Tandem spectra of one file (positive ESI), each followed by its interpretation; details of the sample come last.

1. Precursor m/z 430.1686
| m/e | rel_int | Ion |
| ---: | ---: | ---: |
| 59.049 | 658 | C3H7O+ |
| 117.054 | 5884 | C5H9O3+ |
| 131.070 | 837 | C6H11O3+ |
| 149.023 | 1669 | C8H5O3+ |
| 163.039 | 3125 | C9H7O3+ |
| 193.049 | 7466 | C10H9O4+ |
| 207.065 | 2751 | C11H11O4+ |
| 241.001 | 211 |  |
| 259.012 | 617 |  |
| 283.081 | 10000 | C13H15O7+ |
| 297.096 | 1005 | C14H17O7+ |
| 323.112 | 4023 | C16H19O7+ |
| 349.201 | 446 |  |
| 357.013 | 414 |  |
Annotation: C19H28NO10+; most likely C19H24O10 as [M+NH4]+. No structure assigned. Retention 720 s.

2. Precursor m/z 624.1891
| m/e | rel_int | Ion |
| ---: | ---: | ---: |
| 149.023 | 3420 | C8H5O3+ |
| 193.049 | 859 | C10H9O4+ |
| 237.075 | 255 |  |
| 269.064 | 818 | C12H13O7+ |
| 295.080 | 10000 | C14H15O7+ |
| 341.064 | 2012 | C18H13O7+ |
| 385.090 | 7817 | C20H17O8+ |
| 403.101 | 2084 | C20H19O9+ |
| 429.116 | 1632 | C22H21O9+ |
| 531.143 | 238 |  |
Annotation: C28H34NO15+; most likely C28H30O15 as [M+NH4]+. No structure assigned. Retention 719 s.

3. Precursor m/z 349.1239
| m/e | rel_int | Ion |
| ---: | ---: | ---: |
| 69.070 | 56 |  |
| 121.101 | 74 | C9H13+ |
| 149.023 | 66 | C8H5O3+ |
| 151.075 | 127 | C9H11O2+ |
| 171.005 | 1602 |  |
| 179.106 | 50 |  |
| 183.099 | 635 | C8H16NaO3+ |
| 189.127 | 67 | C13H17O+ |
| 219.138 | 55 |  |
| 229.047 | 440 | C11H10NaO4+ |
| 229.122 | 73 | C15H17O2+ |
| 243.137 | 66 |  |
| 247.133 | 67 | C15H19O3+ |
| 271.167 | 129 |  |
| 275.128 | 109 | C16H19O4+ |
| 285.148 | 74 |  |
| 285.184 | 170 |  |
| 289.179 | 76 |  |
| 293.137 | 61 |  |
| 303.162 | 92 |  |
| 303.195 | 106 |  |
| 309.133 | 66 | C16H21O6+ |
| 313.179 | 143 |  |
| 317.099 | 856 | C15H18NaO6+ |
| 317.135 | 56 |  |
| 331.154 | 85 |  |
| 331.190 | 322 |  |
| 349.125 | 10000 | C16H22NaO7+ precursor |
Annotation: C16H22NaO7+; most likely C16H22O7 as [M+Na]+. No structure assigned. Retention 719 s.

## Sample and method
Source given for the study: environmental samples
Instrument: LTQ Orbitrap Elite
Material: bulk seawater dissolved organic matter
Extract: solid phase extraction, PPL 200 mg
Project: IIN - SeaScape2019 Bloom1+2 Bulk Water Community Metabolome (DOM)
